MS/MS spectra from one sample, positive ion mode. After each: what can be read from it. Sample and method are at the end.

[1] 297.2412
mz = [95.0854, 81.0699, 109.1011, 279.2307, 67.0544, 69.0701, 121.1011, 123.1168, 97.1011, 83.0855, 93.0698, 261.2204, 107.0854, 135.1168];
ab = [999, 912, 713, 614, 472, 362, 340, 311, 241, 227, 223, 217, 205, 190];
The ion is C18H33O3+. It comes off at 323 s.
Fragment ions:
- 67.0544 C5H7+
- 69.0701 C5H9+
- 81.0699 C6H9+
- 83.0855 C6H11+
- 93.0698 C7H9+
- 95.0854 C7H11+
- 97.1011 C7H13+
- 107.0854 C8H11+
- 109.1011 C8H13+
- 121.1011 C9H13+
- 123.1168 C9H15+
- 135.1168 C10H15+
- 261.2204 C18H29O+ (loss of 2 H2O)
- 279.2307 C18H31O2+ (loss of H2O)

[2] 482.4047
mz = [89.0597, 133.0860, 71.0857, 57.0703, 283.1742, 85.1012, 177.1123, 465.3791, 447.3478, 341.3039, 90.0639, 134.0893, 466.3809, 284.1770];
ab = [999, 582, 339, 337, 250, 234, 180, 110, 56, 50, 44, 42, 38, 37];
Likely formula C25H52O7 ([M+NH4]+, ion C25H56NO7+). Likely class: Organooxygen compounds. It comes off at 334 s.
Structure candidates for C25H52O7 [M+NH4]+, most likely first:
- CCCCCCCCCCCCCOCCOCCOCCOCCOCCOCCO, p=0.30
- CC(C)CCCCCCCCCCOCCOCCOCCOCCOCCOCCO, p=0.11
- other, p=0.59
Fragment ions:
- 57.0703 C4H9+
- 71.0857 C5H11+
- 85.1012 C6H13+
- 283.1742 C12H27O7+
- 465.3791 C25H53O7+ (loss of NH3)

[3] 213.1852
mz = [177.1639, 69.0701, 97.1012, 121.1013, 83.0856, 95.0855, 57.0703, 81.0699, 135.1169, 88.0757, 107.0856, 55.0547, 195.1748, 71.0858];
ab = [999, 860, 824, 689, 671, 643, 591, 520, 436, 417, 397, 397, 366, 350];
The ion is C13H25O2+. It comes off at 328 s.
Structure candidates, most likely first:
- 13-Hydroxytridecanoic acid, O=C(O)CCCCCCCCCCCCO as [M+H-H2O]+, p=0.04
- delta-Tridecalactone, CCCCCCCCC1CCCC(=O)O1 as [M+H]+, p=0.04
- 8-hydroxytridecanoic acid, CCCCCC(O)CCCCCCC(=O)O as [M+H-H2O]+, p=0.03
- other, p=0.89
Fragment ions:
- 55.0547 C4H7+
- 57.0703 C4H9+
- 69.0701 C5H9+
- 71.0858 C5H11+
- 81.0699 C6H9+
- 83.0856 C6H11+
- 95.0855 C7H11+
- 97.1012 C7H13+
- 107.0856 C8H11+
- 135.1169 C10H15+ (loss of C3H10O2)
- 177.1639 C13H21+ (loss of 2 H2O)
- 195.1748 C13H23O+ (loss of H2O)

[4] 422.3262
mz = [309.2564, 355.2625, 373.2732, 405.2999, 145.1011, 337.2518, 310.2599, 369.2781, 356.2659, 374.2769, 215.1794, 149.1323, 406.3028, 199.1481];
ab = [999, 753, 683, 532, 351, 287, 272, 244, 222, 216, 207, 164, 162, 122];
[M+NH4]+ of C25H40O4: methyl (3alpha)-3-hydroxy-12-oxocholan-24-oate, COC(=O)CCC(C)C1CCC2C3CCC4CC(O)CCC4(C)C3CC(=O)C12C, or an isomer much like it. Likely class: Steroids and steroid derivatives. It comes off at 318 s.
Structure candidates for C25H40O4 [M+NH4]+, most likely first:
- methyl (3alpha)-3-hydroxy-12-oxocholan-24-oate, COC(=O)CCC(C)C1CCC2C3CCC4CC(O)CCC4(C)C3CC(=O)C12C, p=0.36
- COC1CCC2(C)C(CCC3C2CC(=O)C2(C)C(C(C)CCC(=O)O)CCC32)C1, p=0.09
- COC(=O)CCC(C)C1CCC2C3CCC4CCCCC4(C)C3C(O)C(=O)C12C, p=0.03
- other, p=0.52
Fragment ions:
- 145.1011 C11H13+
- 149.1323 C11H17+
- 199.1481 C15H19+
- 215.1794 C16H23+
- 309.2564 C23H33+
- 337.2518 C24H33O+ (loss of CH11NO3)
- 355.2625 C24H35O2+ (loss of CH9NO2)
- 369.2781 C25H37O2+ (loss of 2 H2O + NH3)
- 373.2732 C24H37O3+ (loss of CH7NO)
- 405.2999 C25H41O4+ (loss of NH3)

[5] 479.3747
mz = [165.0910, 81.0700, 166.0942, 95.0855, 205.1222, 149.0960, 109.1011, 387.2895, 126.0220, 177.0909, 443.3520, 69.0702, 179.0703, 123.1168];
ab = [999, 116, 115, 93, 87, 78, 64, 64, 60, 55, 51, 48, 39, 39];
Likely formula C29H50O5 ([M+H]+, ion C29H51O5+). Likely class: Prenol lipids. It comes off at 332 s.
Structure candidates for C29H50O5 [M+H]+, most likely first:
- Cc1c(C)c2c(c(C)c1O)CCC(C)(CCCC(C)CCCC(C)(O)CCC(O)C(C)(C)O)O2, p=0.30
- CCC(O)C(O)CCC(C)(O)CCCC(C)CCCC1(C)CCc2c(C)c(O)c(C)c(C)c2O1, p=0.06
- Cc1c(C)c2c(c(C)c1O)CCC(C)(CCCC(CO)CCCC(CO)CCCC(C)CO)O2, p=0.05
- other, p=0.59
Fragment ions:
- 69.0702 C5H9+
- 81.0700 C6H9+
- 95.0855 C7H11+
- 109.1011 C8H13+
- 149.0960 C10H13O+
- 165.0910 C10H13O2+
- 177.0909 C11H13O2+
- 205.1222 C13H17O2+
- 443.3520 C29H47O3+ (loss of 2 H2O)

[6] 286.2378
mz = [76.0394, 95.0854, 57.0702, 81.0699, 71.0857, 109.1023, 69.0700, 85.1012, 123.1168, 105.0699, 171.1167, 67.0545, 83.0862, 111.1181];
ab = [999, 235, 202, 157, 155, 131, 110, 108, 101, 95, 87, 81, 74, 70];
Formula C16H31NO3, ion [M+H]+. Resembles Gly-C14:0 (CCCCCCCCCCCCCC(=O)NCC(=O)O) but not peak for peak; possibly an isomer. Branching and double-bond position are not determined by this spectrum. It comes off at 321 s.
Fragment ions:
- 57.0702 C4H9+
- 67.0545 C5H7+
- 69.0700 C5H9+
- 71.0857 C5H11+
- 76.0394 C2H6NO2+
- 81.0699 C6H9+
- 83.0862 C6H11+
- 85.1012 C6H13+
- 95.0854 C7H11+
- 109.1023 C8H13+
- 111.1181 C8H15+
- 123.1168 C9H15+

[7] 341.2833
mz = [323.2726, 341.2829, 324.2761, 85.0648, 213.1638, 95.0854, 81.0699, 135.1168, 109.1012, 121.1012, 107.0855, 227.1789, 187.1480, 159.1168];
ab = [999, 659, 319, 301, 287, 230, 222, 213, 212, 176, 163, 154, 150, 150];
The ion is C24H37O+. Likely class: Steroids and steroid derivatives. It comes off at 325 s.
Fragment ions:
- 81.0699 C6H9+
- 85.0648 C5H9O+
- 95.0854 C7H11+
- 107.0855 C8H11+
- 109.1012 C8H13+
- 121.1012 C9H13+
- 135.1168 C10H15+
- 159.1168 C12H15+
- 187.1480 C14H19+
- 213.1638 C16H21+
- 227.1789 C17H23+
- 323.2726 C24H35+ (loss of H2O)
- 341.2829 C24H37O+ precursor

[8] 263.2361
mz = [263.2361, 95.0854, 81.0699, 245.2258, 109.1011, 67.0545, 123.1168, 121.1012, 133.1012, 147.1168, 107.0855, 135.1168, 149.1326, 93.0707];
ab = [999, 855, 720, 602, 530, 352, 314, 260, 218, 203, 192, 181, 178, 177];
The ion is C18H31O+. It comes off at 320 s.
Fragment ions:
- 67.0545 C5H7+
- 81.0699 C6H9+
- 93.0707 C7H9+
- 95.0854 C7H11+
- 107.0855 C8H11+
- 109.1011 C8H13+
- 121.1012 C9H13+
- 123.1168 C9H15+
- 133.1012 C10H13+
- 135.1168 C10H15+
- 147.1168 C11H15+
- 149.1326 C11H17+
- 245.2258 C18H29+ (loss of H2O)
- 263.2361 C18H31O+ precursor

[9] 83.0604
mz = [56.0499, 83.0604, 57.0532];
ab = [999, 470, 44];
Likely formula C4H6N2 ([M+H]+, ion C4H7N2+). It comes off at 333 s.
Structure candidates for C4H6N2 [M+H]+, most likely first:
- Fomepizole, Cc1cn[nH]c1, p=0.39
- 4-methylimidazole, Cc1cnc[nH]1, p=0.09
- other, p=0.52
Fragment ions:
- 56.0499 C3H6N+ (loss of HCN)
- 83.0604 C4H7N2+ precursor

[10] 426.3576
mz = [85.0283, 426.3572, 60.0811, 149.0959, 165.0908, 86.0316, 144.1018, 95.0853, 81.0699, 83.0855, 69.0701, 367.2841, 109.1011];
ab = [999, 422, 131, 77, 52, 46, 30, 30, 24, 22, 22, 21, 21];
The ion is C25H48NO4+. Likely class: Fatty Acyls. It comes off at 318 s.
Fragment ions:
- 60.0811 C3H10N+
- 85.0283 C4H5O2+
- 149.0959 C10H13O+
- 165.0908 C10H13O2+
- 426.3572 C25H48NO4+ precursor

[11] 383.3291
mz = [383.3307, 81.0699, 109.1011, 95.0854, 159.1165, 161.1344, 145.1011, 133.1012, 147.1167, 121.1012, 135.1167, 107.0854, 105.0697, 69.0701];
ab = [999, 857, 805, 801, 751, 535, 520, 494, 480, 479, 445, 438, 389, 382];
The ion is C27H43O+. Likely class: Steroids and steroid derivatives. It comes off at 316 s.
Structure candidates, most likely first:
- CC(CCCC(C)C1CCC2C3CC=C4CC(O)CCC4(C)C3CCC12C)COO as [M+H-2H2O]+, p=0.08
- CC(C)CCCC(C)(OO)C1CCC2C3CC=C4CC(O)CCC4(C)C3CCC21C as [M+H-2H2O]+, p=0.04
- cholest-5-ene-3beta,7alpha,26-triol, CC(CO)CCCC(C)C1CCC2C3C(O)C=C4CC(O)CCC4(C)C3CCC12C as [M+H-2H2O]+, p=0.04
- 24-oxocholesterol (LMST01010133), CC(C)C(=O)CCC(C)C1CCC2C3CC=C4CC(O)CCC4(C)C3CCC12C as [M+H-H2O]+, p=0.04
- CC(C)CCC(OO)C(C)C1CCC2C3CC=C4CC(O)CCC4(C)C3CCC12C as [M+H-2H2O]+, p=0.03
- other, p=0.77
Fragment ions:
- 69.0701 C5H9+
- 81.0699 C6H9+
- 95.0854 C7H11+
- 105.0697 C8H9+
- 107.0854 C8H11+
- 109.1011 C8H13+
- 121.1012 C9H13+
- 133.1012 C10H13+
- 135.1167 C10H15+
- 145.1011 C11H13+
- 147.1167 C11H15+
- 159.1165 C12H15+
- 383.3307 C27H43O+ precursor

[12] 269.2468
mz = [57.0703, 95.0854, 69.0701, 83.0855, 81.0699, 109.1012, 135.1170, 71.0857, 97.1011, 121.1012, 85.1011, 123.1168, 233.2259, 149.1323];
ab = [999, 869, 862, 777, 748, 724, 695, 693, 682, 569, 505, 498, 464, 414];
The ion is C17H33O2+. Likely class: Fatty Acyls. It comes off at 321 s.
Structure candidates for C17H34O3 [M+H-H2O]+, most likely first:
- methyl 7-hydroxyhexadecanoate, CCCCCCCCCC(O)CCCCCC(=O)OC, p=0.07
- methyl 10-hydroxyhexadecanoate, CCCCCCC(O)CCCCCCCCC(=O)OC, p=0.07
- methyl 8-hydroxyhexadecanoate, CCCCCCCCC(O)CCCCCCC(=O)OC, p=0.06
- methyl 6-hydroxyhexadecanoate, CCCCCCCCCCC(O)CCCCC(=O)OC, p=0.05
- methyl 9-hydroxyhexadecanoate, CCCCCCCC(O)CCCCCCCC(=O)OC, p=0.03
- other, p=0.72
Fragment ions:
- 57.0703 C4H9+
- 69.0701 C5H9+
- 71.0857 C5H11+
- 81.0699 C6H9+
- 83.0855 C6H11+
- 85.1011 C6H13+
- 95.0854 C7H11+
- 97.1011 C7H13+
- 109.1012 C8H13+
- 121.1012 C9H13+
- 123.1168 C9H15+
- 135.1170 C10H15+
- 233.2259 C17H29+ (loss of 2 H2O)

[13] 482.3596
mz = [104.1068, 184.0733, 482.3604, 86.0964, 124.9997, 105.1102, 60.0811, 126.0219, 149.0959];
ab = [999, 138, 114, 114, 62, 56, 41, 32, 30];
[M+H]+ of LPC O-16:0, C24H52NO6P; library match, given at the level the spectrum supports. (ether lysophosphatidylcholine). It comes off at 316 s.
Fragment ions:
- 60.0811 C3H10N+
- 86.0964 C5H12N+
- 104.1068 C5H14NO+
- 124.9997 C2H6O4P+
- 184.0733 C5H15NO4P+
- 482.3604 C24H53NO6P+ precursor

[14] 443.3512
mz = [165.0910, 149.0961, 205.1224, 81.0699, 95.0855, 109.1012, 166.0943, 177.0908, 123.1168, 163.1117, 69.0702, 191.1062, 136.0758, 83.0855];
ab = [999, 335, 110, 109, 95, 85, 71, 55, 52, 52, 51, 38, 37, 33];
The ion is C29H47O3+. It comes off at 331 s.
Fragment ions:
- 69.0702 C5H9+
- 81.0699 C6H9+
- 95.0855 C7H11+
- 109.1012 C8H13+
- 123.1168 C9H15+
- 149.0961 C10H13O+
- 163.1117 C11H15O+
- 165.0910 C10H13O2+
- 177.0908 C11H13O2+
- 205.1224 C13H17O2+

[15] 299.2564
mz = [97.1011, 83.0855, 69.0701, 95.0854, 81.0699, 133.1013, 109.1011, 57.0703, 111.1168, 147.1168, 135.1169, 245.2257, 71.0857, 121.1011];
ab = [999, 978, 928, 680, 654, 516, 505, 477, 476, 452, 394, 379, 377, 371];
The ion is C18H35O3+. It comes off at 320 s.
Fragment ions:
- 57.0703 C4H9+
- 69.0701 C5H9+
- 71.0857 C5H11+
- 81.0699 C6H9+
- 83.0855 C6H11+
- 95.0854 C7H11+
- 97.1011 C7H13+
- 109.1011 C8H13+
- 111.1168 C8H15+
- 121.1011 C9H13+
- 133.1013 C10H13+
- 135.1169 C10H15+
- 147.1168 C11H15+
- 245.2257 C18H29+ (loss of 3 H2O)

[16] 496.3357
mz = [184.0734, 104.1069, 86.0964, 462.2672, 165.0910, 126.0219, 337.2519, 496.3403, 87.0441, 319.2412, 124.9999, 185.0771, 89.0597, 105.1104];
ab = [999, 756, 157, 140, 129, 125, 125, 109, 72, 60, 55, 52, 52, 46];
C24H50NO7P, [M+H]+: LPC 16:0 or an isomer (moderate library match). (lysophosphatidylcholine). It comes off at 332 s.
Fragment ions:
- 86.0964 C5H12N+
- 104.1069 C5H14NO+
- 124.9999 C2H6O4P+
- 184.0734 C5H15NO4P+
- 496.3403 C24H51NO7P+ precursor

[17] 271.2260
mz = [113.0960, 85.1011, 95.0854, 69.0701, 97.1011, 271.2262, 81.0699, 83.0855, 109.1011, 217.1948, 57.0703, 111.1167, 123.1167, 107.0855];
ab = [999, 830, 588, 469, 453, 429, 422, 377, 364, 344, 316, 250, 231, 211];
Likely formula C16H30O3 ([M+H]+, ion C16H31O3+). It comes off at 317 s.
Structure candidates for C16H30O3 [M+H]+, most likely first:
- 10-keto palmitic acid, CCCCCCC(=O)CCCCCCCCC(=O)O, p=0.30
- other, p=0.70
Fragment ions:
- 57.0703 C4H9+
- 69.0701 C5H9+
- 81.0699 C6H9+
- 83.0855 C6H11+
- 85.1011 C6H13+
- 95.0854 C7H11+
- 97.1011 C7H13+
- 107.0855 C8H11+
- 109.1011 C8H13+
- 111.1167 C8H15+
- 113.0960 C7H13O+
- 123.1167 C9H15+
- 217.1948 C16H25+ (loss of 3 H2O)
- 271.2262 C16H31O3+ precursor

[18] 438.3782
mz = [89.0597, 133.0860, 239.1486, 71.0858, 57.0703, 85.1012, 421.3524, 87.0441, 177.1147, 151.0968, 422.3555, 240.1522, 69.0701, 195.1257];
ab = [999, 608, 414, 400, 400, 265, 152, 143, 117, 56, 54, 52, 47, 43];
Likely formula C23H48O6 ([M+NH4]+, ion C23H52NO6+). Likely class: Organooxygen compounds. It comes off at 333 s.
Structure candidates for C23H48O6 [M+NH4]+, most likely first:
- 2-[2-[2-[2-(2-tridecoxyethoxy)ethoxy]ethoxy]ethoxy]ethanol, CCCCCCCCCCCCCOCCOCCOCCOCCOCCO, p=0.30
- other, p=0.70
Fragment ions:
- 57.0703 C4H9+
- 69.0701 C5H9+
- 71.0858 C5H11+
- 85.1012 C6H13+
- 87.0441 C4H7O2+
- 151.0968 C6H15O4+
- 239.1486 C10H23O6+
- 421.3524 C23H49O6+ (loss of NH3)

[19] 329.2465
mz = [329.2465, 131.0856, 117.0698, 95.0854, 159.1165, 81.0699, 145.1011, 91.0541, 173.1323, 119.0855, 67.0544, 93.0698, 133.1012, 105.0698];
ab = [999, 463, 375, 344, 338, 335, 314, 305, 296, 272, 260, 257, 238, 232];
The ion is C22H33O2+. It comes off at 321 s.
Fragment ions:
- 67.0544 C5H7+
- 81.0699 C6H9+
- 91.0541 C7H7+
- 93.0698 C7H9+
- 95.0854 C7H11+
- 105.0698 C8H9+
- 117.0698 C9H9+
- 119.0855 C9H11+
- 131.0856 C10H11+
- 133.1012 C10H13+
- 145.1011 C11H13+
- 159.1165 C12H15+
- 173.1323 C13H17+
- 329.2465 C22H33O2+ precursor

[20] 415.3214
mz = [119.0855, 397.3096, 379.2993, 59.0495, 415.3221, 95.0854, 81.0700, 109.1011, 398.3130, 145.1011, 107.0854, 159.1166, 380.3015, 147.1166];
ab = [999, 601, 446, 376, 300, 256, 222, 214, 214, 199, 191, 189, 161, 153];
Ion formula probably C27H43O3+. It comes off at 314 s.
Fragment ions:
- 59.0495 C3H7O+
- 81.0700 C6H9+
- 95.0854 C7H11+
- 107.0854 C8H11+
- 109.1011 C8H13+
- 119.0855 C9H11+
- 145.1011 C11H13+
- 147.1166 C11H15+
- 159.1166 C12H15+
- 379.2993 C27H39O+ (loss of 2 H2O)
- 397.3096 C27H41O2+ (loss of H2O)
- 415.3221 C27H43O3+ precursor

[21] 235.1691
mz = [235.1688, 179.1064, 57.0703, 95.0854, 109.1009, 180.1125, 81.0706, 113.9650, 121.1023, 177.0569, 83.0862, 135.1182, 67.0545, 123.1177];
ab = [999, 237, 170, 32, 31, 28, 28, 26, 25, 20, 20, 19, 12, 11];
The ion is C15H23O2+. It comes off at 315 s.
Fragment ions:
- 57.0703 C4H9+
- 67.0545 C5H7+
- 81.0706 C6H9+
- 83.0862 C6H11+
- 95.0854 C7H11+
- 109.1009 C8H13+
- 121.1023 C9H13+
- 123.1177 C9H15+
- 179.1064 C11H15O2+ (loss of C4H8)
- 235.1688 C15H23O2+ precursor

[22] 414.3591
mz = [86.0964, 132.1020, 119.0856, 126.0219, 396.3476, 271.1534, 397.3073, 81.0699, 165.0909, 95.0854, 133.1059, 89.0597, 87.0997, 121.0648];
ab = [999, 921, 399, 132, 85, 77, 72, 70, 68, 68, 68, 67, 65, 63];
The ion is C24H48NO4+. Likely class: Carboxylic acids and derivatives. It comes off at 329 s.
Fragment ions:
- 81.0699 C6H9+
- 86.0964 C5H12N+
- 95.0854 C7H11+
- 119.0856 C9H11+
- 121.0648 C8H9O+
- 132.1020 C6H14NO2+
- 165.0909 C10H13O2+
- 396.3476 C24H46NO3+ (loss of H2O)

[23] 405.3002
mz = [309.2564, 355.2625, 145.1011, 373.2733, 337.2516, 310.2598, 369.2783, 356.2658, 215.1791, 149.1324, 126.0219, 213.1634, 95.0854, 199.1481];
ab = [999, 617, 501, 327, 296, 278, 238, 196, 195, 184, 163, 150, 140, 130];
Neutral formula C25H40O4 ([M+H]+); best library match methyl (3alpha)-3-hydroxy-12-oxocholan-24-oate, SMILES COC(=O)CCC(C)C1CCC2C3CCC4CC(O)CCC4(C)C3CC(=O)C12C. It comes off at 318 s.
Fragment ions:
- 95.0854 C7H11+
- 145.1011 C11H13+
- 149.1324 C11H17+
- 199.1481 C15H19+
- 213.1634 C16H21+
- 215.1791 C16H23+
- 309.2564 C23H33+ (loss of C2H8O4)
- 337.2516 C24H33O+ (loss of CH8O3)
- 355.2625 C24H35O2+ (loss of CH6O2)
- 369.2783 C25H37O2+ (loss of 2 H2O)
- 373.2733 C24H37O3+ (loss of CH4O)

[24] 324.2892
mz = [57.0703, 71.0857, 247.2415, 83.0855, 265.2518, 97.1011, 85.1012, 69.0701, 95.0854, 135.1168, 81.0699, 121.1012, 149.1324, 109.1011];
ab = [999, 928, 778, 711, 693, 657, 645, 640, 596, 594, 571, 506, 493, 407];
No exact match. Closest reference: FA 18:1 amide ([M+H]+ 282.2791), shifted by +42.0106 (+C2H2O). Formula C20H37NO2, [M+H]+. Reads as an acetyl group added. The scaffold is a hypothesis. It comes off at 328 s.
Fragment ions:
- 57.0703 C4H9+
- 69.0701 C5H9+
- 71.0857 C5H11+
- 81.0699 C6H9+
- 83.0855 C6H11+
- 85.1012 C6H13+
- 95.0854 C7H11+
- 97.1011 C7H13+
- 109.1011 C8H13+
- 121.1012 C9H13+
- 135.1168 C10H15+
- 149.1324 C11H17+
- 247.2415 C18H31+ (loss of C2H7NO2)
- 265.2518 C18H33O+ (loss of C2H5NO)

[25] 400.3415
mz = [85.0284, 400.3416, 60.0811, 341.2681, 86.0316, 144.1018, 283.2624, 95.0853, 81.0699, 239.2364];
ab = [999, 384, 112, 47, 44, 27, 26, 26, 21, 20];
The ion is C23H46NO4+. Likely class: Fatty Acyls. It comes off at 315 s.
Fragment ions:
- 60.0811 C3H10N+
- 85.0284 C4H5O2+
- 341.2681 C20H37O4+ (loss of C3H9N)
- 400.3416 C23H46NO4+ precursor

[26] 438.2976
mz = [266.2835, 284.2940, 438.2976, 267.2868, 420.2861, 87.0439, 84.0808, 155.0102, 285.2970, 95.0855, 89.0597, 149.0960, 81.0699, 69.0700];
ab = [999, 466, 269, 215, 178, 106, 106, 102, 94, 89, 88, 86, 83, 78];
Level 3: C21H44NO6P | [M+H]+ | LPE O-16:1 or isomer. It comes off at 315 s.
Fragment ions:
- 81.0699 C6H9+
- 84.0808 C5H10N+
- 95.0855 C7H11+
- 155.0102 C3H8O5P+
- 266.2835 C18H36N+
- 284.2940 C18H38NO+
- 420.2861 C21H43NO5P+ (loss of H2O)
- 438.2976 C21H45NO6P+ precursor

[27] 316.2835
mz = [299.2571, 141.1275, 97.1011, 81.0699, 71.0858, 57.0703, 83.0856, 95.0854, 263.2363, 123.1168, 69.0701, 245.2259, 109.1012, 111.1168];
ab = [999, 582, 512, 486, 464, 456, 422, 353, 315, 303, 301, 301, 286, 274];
The ion is C18H38NO3+. Likely class: Fatty Acyls. It comes off at 331 s.
Fragment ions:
- 57.0703 C4H9+
- 69.0701 C5H9+
- 71.0858 C5H11+
- 81.0699 C6H9+
- 83.0856 C6H11+
- 95.0854 C7H11+
- 97.1011 C7H13+
- 109.1012 C8H13+
- 111.1168 C8H15+
- 123.1168 C9H15+
- 141.1275 C9H17O+
- 245.2259 C18H29+ (loss of H9NO3)
- 263.2363 C18H31O+ (loss of 2 H2O + NH3)
- 299.2571 C18H35O3+ (loss of NH3)

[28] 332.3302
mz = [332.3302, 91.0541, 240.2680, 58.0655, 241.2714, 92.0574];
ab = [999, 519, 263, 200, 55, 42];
[M]+ of C23H42N: Benzyl-dimethyl-tetradecylammonium, CCCCCCCCCCCCCC[N+](C)(C)Cc1ccccc1, or an isomer much like it. Likely class: Benzene and substituted derivatives. It comes off at 317 s.
Structure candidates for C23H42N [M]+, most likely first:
- Benzyl-dimethyl-tetradecylammonium, CCCCCCCCCCCCCC[N+](C)(C)Cc1ccccc1, p=0.97
- other, p=0.03
Fragment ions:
- 58.0655 C3H8N+
- 91.0541 C7H7+
- 240.2680 C16H34N+ (loss of C7H8)
- 332.3302 C23H42N+ precursor

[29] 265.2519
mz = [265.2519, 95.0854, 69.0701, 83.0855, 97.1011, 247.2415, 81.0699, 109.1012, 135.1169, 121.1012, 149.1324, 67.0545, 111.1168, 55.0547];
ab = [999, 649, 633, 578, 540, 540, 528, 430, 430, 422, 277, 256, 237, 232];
The ion is C18H33O+. Likely class: Fatty Acyls. It comes off at 328 s.
Fragment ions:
- 55.0547 C4H7+
- 67.0545 C5H7+
- 69.0701 C5H9+
- 81.0699 C6H9+
- 83.0855 C6H11+
- 95.0854 C7H11+
- 97.1011 C7H13+
- 109.1012 C8H13+
- 111.1168 C8H15+
- 121.1012 C9H13+
- 135.1169 C10H15+
- 149.1324 C11H17+
- 247.2415 C18H31+ (loss of H2O)
- 265.2519 C18H33O+ precursor

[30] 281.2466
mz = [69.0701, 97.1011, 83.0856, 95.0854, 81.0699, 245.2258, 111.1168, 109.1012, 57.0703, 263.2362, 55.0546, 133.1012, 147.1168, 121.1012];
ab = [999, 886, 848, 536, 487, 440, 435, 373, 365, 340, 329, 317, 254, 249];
The ion is C18H33O2+. Likely class: Fatty Acyls. It comes off at 320 s.
Fragment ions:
- 55.0546 C4H7+
- 57.0703 C4H9+
- 69.0701 C5H9+
- 81.0699 C6H9+
- 83.0856 C6H11+
- 95.0854 C7H11+
- 97.1011 C7H13+
- 109.1012 C8H13+
- 111.1168 C8H15+
- 121.1012 C9H13+
- 133.1012 C10H13+
- 147.1168 C11H15+
- 245.2258 C18H29+ (loss of 2 H2O)
- 263.2362 C18H31O+ (loss of H2O)

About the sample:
Species: Mus musculus
Acquired on: Q-Exactive
Preparation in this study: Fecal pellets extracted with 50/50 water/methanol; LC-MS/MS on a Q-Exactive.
Run details: extract: 50/50 water/methanol; medium: high-fat diet; latitude and longitude as deposited: 32.84 N, 117.26 W; time: collection 6; cage: 12; material: feces; genotype: LDLR knockout; setting: On counter; dose: 4 weeks; treatment: room air control
Title: Mouse Fecal Metabolites
Accession: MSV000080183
